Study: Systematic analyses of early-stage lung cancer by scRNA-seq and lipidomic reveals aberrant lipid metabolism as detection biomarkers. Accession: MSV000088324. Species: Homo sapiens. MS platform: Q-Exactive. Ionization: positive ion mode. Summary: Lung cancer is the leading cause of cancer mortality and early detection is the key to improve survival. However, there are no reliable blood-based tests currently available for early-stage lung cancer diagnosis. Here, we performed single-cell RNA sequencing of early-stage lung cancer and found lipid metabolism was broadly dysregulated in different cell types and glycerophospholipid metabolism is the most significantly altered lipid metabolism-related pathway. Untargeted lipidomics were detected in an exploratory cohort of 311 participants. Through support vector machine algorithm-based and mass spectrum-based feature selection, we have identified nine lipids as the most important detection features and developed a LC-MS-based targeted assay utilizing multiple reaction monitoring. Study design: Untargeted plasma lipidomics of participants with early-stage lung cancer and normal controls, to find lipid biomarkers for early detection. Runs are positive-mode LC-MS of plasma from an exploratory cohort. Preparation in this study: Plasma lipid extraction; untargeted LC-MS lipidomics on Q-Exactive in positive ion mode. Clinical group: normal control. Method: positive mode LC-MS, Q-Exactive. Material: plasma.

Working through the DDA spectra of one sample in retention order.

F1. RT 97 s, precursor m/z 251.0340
> 50 %:
114.055 [C5H8NO2+]	129.996 [C4H4NO2S+]	146.060
15–50 %:
76.040 [C2H6NO2+]	102.056 [C4H8NO2+]	111.019 [C4H3N2O2+]	148.007 [C4H6NO3S+]	154.991 [C5H3N2O2S+ (loss of C2H8O4)]	157.025 [C5H5N2O4+ (loss of C2H6O2S)]	157.991 [C5H4NO3S+ (loss of C2H7NO3)]	176.001 [C5H6NO4S+ (loss of C2H5NO2)]	187.018 [C6H7N2O3S+ (loss of CH2O2 + H2O)]	200.997 [C6H5N2O4S+ (loss of CH6O2)]	233.023 [C7H9N2O5S+ (loss of H2O)]
≤ 15 %:
58.030 [C2H4NO+]	60.045 [C2H6NO+]	74.007 [C2H4NS+]	74.024 [C2H4NO2+]	75.986 [CH2NOS+]	82.030 [C4H4NO+]	86.007 [C3H4NS+]	86.024 [C3H4NO2+]	89.006 [C3H5OS+]	91.931	102.986 [C3H3O2S+]	104.035 [C3H6NO3+]	125.965 [C4NO2S+]	128.035 [C5H6NO3+]	129.012 [C4H5N2OS+]	132.012 [C4H6NO2S+]	173.001 [C5H5N2O3S+ (loss of C2H6O3)]	174.010	175.036 [C5H7N2O5+ (loss of C2H4OS)]	182.986	189.051 [C6H9N2O5+ (loss of CH2OS)]	205.028 [C6H9N2O4S+ (loss of CH2O2)]
Assignment: Ion C7H11N2O6S+, likely [M+H]+ of C7H10N2O6S; structure open. Likely class: Carboxylic acids and derivatives.

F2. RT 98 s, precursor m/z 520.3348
> 50 %:
89.060 [C4H9O2+]	133.086 [C6H13O3+]
15–50 %:
177.112 [C8H17O4+]	503.307 [C22H47O12+ (loss of NH3)]
≤ 15 %:
55.924	87.045 [C4H7O2+]	90.064	91.930	102.092	103.039	107.071	131.070	134.090	221.139	283.176	485.360	504.311	520.333 [C22H50NO12+ (precursor)]
Assignment: Composition C22H50NO12+; not identified further. Likely class: Organooxygen compounds.

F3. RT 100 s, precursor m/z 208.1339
> 50 %:
208.133 [C12H18NO2+ (precursor)]
15–50 %:
60.082 [C3H10N+]	103.055 [C8H7+]	107.050 [C7H7O+]	131.049 [C9H7O+ (loss of C3H11NO)]
≤ 15 %:
58.066 [C3H8N+]	59.074	70.066	79.055 [C6H7+]	84.960	102.971	104.058	105.070	108.053	120.081	121.065	125.987	132.053	143.997	146.118	149.024	149.060 [C9H9O2+ (loss of C3H9N)]	150.064
Assignment: Composition C12H18NO2+; not identified further.

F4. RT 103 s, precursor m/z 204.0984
> 50 %:
172.072 [C6H10N3O3+ (loss of CH4O)]
15–50 %:
104.071 [C4H10NO2+]	204.098 [C7H14N3O4+ (precursor)]
≤ 15 %:
57.046	58.066 [C3H8N+]	60.082	72.045 [C3H6NO+]	85.029 [C4H5O2+]	101.035	101.071 [C4H9N2O+]	102.055	105.075	112.051 [C4H6N3O+ (loss of C3H8O3)]	128.082	129.066	140.046 [C5H6N3O2+ (loss of C2H8O2)]	143.082 [C6H11N2O2+ (loss of CH3NO2)]	145.050	145.076	149.023	158.060	160.060	173.076
Assignment: Composition C7H14N3O4+; not identified further. Likely class: Carboxylic acids and derivatives.

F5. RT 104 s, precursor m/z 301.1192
> 50 %:
255.113 [C15H15N2O2+ (loss of CH2O2)]
15–50 %:
227.118 [C14H15N2O+ (loss of C2H2O3)]	241.097 [C14H13N2O2+ (loss of C2H4O2)]	283.108 [C16H15N2O3+ (loss of H2O)]	301.118 [C16H17N2O4+ (precursor)]
≤ 15 %:
59.061 [C2H7N2+]	69.034	88.113	89.060	102.092	102.128	106.066	119.049	123.117	133.086	136.076	162.055	199.123	210.092 [C14H12NO+ (loss of C2H5NO3)]	212.091	213.102	225.066	226.074	227.083 [C13H11N2O2+ (loss of C3H6O2)]	228.102	228.122	229.097	237.102	238.086	240.089	242.102	256.097 [C15H14NO3+ (loss of CH3NO)]	256.117	257.129	283.174	284.117
Assignment: Composition C16H17N2O4+; not identified further.

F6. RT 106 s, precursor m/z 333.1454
> 50 %:
241.097 [C14H13N2O2+ (loss of C3H8O3)]	255.113 [C15H15N2O2+ (loss of C2H6O3)]	283.108 [C16H15N2O3+ (loss of CH6O2)]	301.118 [C16H17N2O4+ (loss of CH4O)]
15–50 %:
59.061 [C2H7N2+]	226.074 [C10H12NO5+]	227.118 [C14H15N2O+]	240.089 [C11H14NO5+ (loss of C6H7N)]	302.122
≤ 15 %:
67.055	85.029	88.113 [C5H14N+]	97.065	99.045 [C5H7O2+]	101.060	102.128	109.065	113.060 [C6H9O2+]	162.055	169.086 [C9H13O3+]	198.078	199.123	210.092 [C14H12NO+]	212.094 [C10H14NO4+]	212.110	213.102 [C13H13N2O+]	227.080	228.122	229.097 [C13H13N2O2+]	242.101	256.096 [C15H14NO3+ (loss of C2H7NO2)]	256.119	284.113	300.135	315.134 [C17H19N2O4+ (loss of H2O)]	333.150 [C17H21N2O5+ (precursor)]
Assignment: Ion C17H21N2O5+, likely [M+H]+ of C17H20N2O5; structure open.

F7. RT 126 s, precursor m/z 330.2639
> 50 %:
99.045 [C5H7O2+]
15–50 %:
85.029 [C4H5O2+]	330.264 [C18H36NO4+ (precursor)]
≤ 15 %:
57.071 [C4H9+]	59.061	60.081 [C3H10N+]	69.070 [C5H9+]	71.050 [C4H7O+]	71.086 [C5H11+]	81.071 [C6H9+]	85.102 [C6H13+]	88.113	91.931	95.086 [C7H11+]	98.985	100.048	107.086	121.101	123.118	246.943	264.955	271.192	295.227
Assignment: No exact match. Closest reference: CAR 10:0 ([M+H]+ 316.2482), shifted by +14.0157 (+CH2). Likely C18H35NO4, observed as [M+H]+. The scaffold is a hypothesis.

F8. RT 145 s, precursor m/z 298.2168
> 50 %:
298.217 [C20H28NO+ (precursor)]
15–50 %:
173.133 [C13H17+]
≤ 15 %:
57.071 [C4H9+]	59.061	67.055 [C5H7+]	69.071 [C5H9+]	81.071 [C6H9+]	83.086 [C6H11+]	91.927	91.932	93.071 [C7H9+]	95.050 [C6H7O+]	95.086 [C7H11+]	97.102 [C7H13+]	105.070 [C8H9+]	107.086 [C8H11+]	108.081 [C7H10N+]	109.102 [C8H13+]	116.053	119.086 [C9H11+]	121.102 [C9H13+]	131.086 [C10H11+]	133.101 [C10H13+]	135.117 [C10H15+]	145.089	145.101 [C11H13+]	146.097 [C10H12N+]	147.117 [C11H15+]	149.133 [C11H17+]	158.097 [C11H12N+]	160.112 [C11H14N+]	174.136	238.161 [C17H20N+ (loss of C3H8O)]	279.232	280.206 [C20H26N+ (loss of H2O)]	280.234
Assignment: Composition C20H28NO+; not identified further.

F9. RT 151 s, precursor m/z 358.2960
> 50 %:
99.045 [C5H7O2+]	358.296 [C20H40NO4+ (precursor)]
15–50 %:
59.061	85.029 [C4H5O2+]
≤ 15 %:
57.071	60.082	71.050	71.086	85.102	88.113	91.929	95.086	103.076	116.078	301.120
Assignment: Composition C20H40NO4+; not identified further. Likely class: Fatty Acyls.

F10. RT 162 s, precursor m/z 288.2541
> 50 %:
88.076 [C4H10NO+]	106.087 [C4H12NO2+]
15–50 %:
227.201 [C14H27O2+ (loss of C2H7NO)]	288.254 [C16H34NO3+ (precursor)]
≤ 15 %:
57.071 [C4H9+]	67.055 [C5H7+]	69.071	70.066 [C4H8N+]	71.086 [C5H11+]	83.086 [C6H11+]	85.102 [C6H13+]	88.113	91.929	95.086 [C7H11+]	107.090	109.101 [C8H13+]	113.060	228.204	270.243 [C16H32NO2+ (loss of H2O)]
Assignment: C16H33NO3, seen as [M+H]+. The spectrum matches Lauryl diethanolamide, CCCCCCCCCCCC(=O)N(CCO)CCO (MSI level 2). Branching and double-bond position are not determined by this spectrum.

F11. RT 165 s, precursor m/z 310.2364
> 50 %:
103.076 [C5H11O2+]
15–50 %:
59.050 [C3H7O+]	69.071 [C5H9+]	310.236 [C16H33NNaO3+ (precursor)]
≤ 15 %:
55.055	57.071 [C4H9+]	67.055 [C5H7+]	73.101	75.045	81.070 [C6H9+]	85.065	87.045 [C4H7O2+]	91.931	93.070	95.086 [C7H11+]	98.976	101.097 [C6H13O+]	107.086	109.102	131.107 [C7H15O2+]	158.028	209.119	228.933	246.944	264.954	279.232
Assignment: [M+Na]+ of C16H33NO3: Lauryl diethanolamide, CCCCCCCCCCCC(=O)N(CCO)CCO, or an isomer much like it. Likely class: Fatty Acyls. Another ion of the same compound would help confirm this.

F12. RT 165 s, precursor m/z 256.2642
> 50 %:
256.264 [C16H34NO+ (precursor)]
≤ 15 %:
57.071 [C4H9+]	59.061	70.066 [C4H8N+]	71.086 [C5H11+]	76.044	88.076 [C4H10NO+]	89.060	91.933	95.050	95.086 [C7H11+]	133.085	141.001	142.005	158.027	248.929
Assignment: Ion C16H34NO+, likely [M+H]+ of C16H33NO; structure open.

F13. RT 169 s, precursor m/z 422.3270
> 50 %:
59.061	85.029 [C4H5O2+]	422.328 [C25H44NO4+ (precursor)]
15–50 %:
81.071 [C6H9+]	95.086 [C7H11+]
≤ 15 %:
58.010	60.082 [C3H10N+]	67.055 [C5H7+]	72.967	73.029	82.100	88.113 [C5H14N+]	89.028	89.061	91.932	93.070	107.087	109.102 [C8H13+]	159.175 [C10H23O+]	192.161	240.235
Assignment: Composition C25H44NO4+; not identified further. Likely class: Fatty Acyls.

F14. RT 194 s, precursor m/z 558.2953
> 50 %:
59.061	104.108 [C5H14NO+]
15–50 %:
86.097 [C5H12N+]	499.223 [C23H41KO7P+ (loss of C3H9N)]	558.294 [C26H50KNO7P+ (precursor)]
≤ 15 %:
51.894	71.074	88.113 [C5H14N+]	89.060	91.930	100.914	102.128	103.040	105.111	198.090
Assignment: Composition C26H50KNO7P+; not identified further. Another ion of the same compound would help confirm this.

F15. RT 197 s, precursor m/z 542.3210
> 50 %:
104.108 [C5H14NO+]
15–50 %:
86.097 [C5H12N+]	146.982 [C2H5NaO4P+]	483.249 [C23H41NaO7P+ (loss of C3H9N)]	542.323 [C26H50NNaO7P+ (precursor)]
≤ 15 %:
59.061	60.082	67.055	69.071	71.074	71.086	81.071	83.086	85.102	89.060	91.933	95.086	105.111	133.086	176.993	337.275	439.222	484.252	525.400
Assignment: Composition C26H50NNaO7P+; not identified further.

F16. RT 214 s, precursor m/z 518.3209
> 50 %:
146.982 [C2H5NaO4P+]	518.323 [C24H50NNaO7P+ (precursor)]
15–50 %:
71.086 [C5H11+]	86.097 [C5H12N+]	119.086 [C9H11+]	313.274 [C19H37O3+]	459.249 [C21H41NaO7P+ (loss of C3H9N)]
≤ 15 %:
51.028	55.055	57.034	57.071 [C4H9+]	59.061	67.055	69.071	71.074	81.071 [C6H9+]	83.086 [C6H11+]	85.102 [C6H13+]	89.060	91.929	95.086 [C7H11+]	97.102	104.108	105.070 [C8H9+]	109.102 [C8H13+]	120.089	123.117	133.065	184.073	239.237	257.249	314.277	460.253
Assignment: Composition C24H50NNaO7P+; not identified further.

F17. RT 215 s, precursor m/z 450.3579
> 50 %:
85.029 [C4H5O2+]	450.359 [C27H48NO4+ (precursor)]
15–50 %:
59.061	60.082 [C3H10N+]	67.055 [C5H7+]	81.071 [C6H9+]	88.113 [C5H14N+]	95.086 [C7H11+]	321.029	377.091	433.157
≤ 15 %:
50.040	57.071	69.071 [C5H9+]	71.086	83.050 [C5H7O+]	83.086	86.033	91.055	91.932	93.071	102.128	107.086	109.102 [C8H13+]	123.118	144.103 [C7H14NO2+]	149.024	150.027	152.104	175.017	322.031	331.131	377.031	377.039	378.096	434.157
Assignment: Composition C27H48NO4+; not identified further. Likely class: Fatty Acyls.

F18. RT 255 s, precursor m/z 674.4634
> 50 %:
103.040 [C4H7O3+]	267.123 [C14H19O5+]	323.186 [C18H27O5+]
15–50 %:
83.050 [C5H7O+]	107.050 [C7H7O+]	163.112 [C11H15O+]	219.175 [C15H23O+]	317.126 [C14H21O8+]	415.176	489.249 [C27H37O8+]	527.302	545.312 [C31H45O8+]	615.206
≤ 15 %:
57.071 [C4H9+]	59.061	101.060 [C5H9O2+]	104.043	147.117	149.060 [C9H9O2+]	159.080	161.081 [C7H13O4+]	235.118	268.127	315.127	316.131	318.129	324.189	361.153	405.177	427.047	433.186 [C23H29O8+]	471.240	490.250	528.306	546.317	559.144
Assignment: Ion C39H64NO8+, likely [M+NH4]+ of C39H60O8; structure open.
Chance of each structure for C39H60O8 [M+NH4]+: CC(C)(C)c1cc(CCC(=O)OCC(CO)(CO)COC(=O)CCc2cc(C(C)(C)C)c(O)c(C(C)(C)C)c2)cc(C(C)(C)C)c1O, p=0.48 | none of these, p=0.52
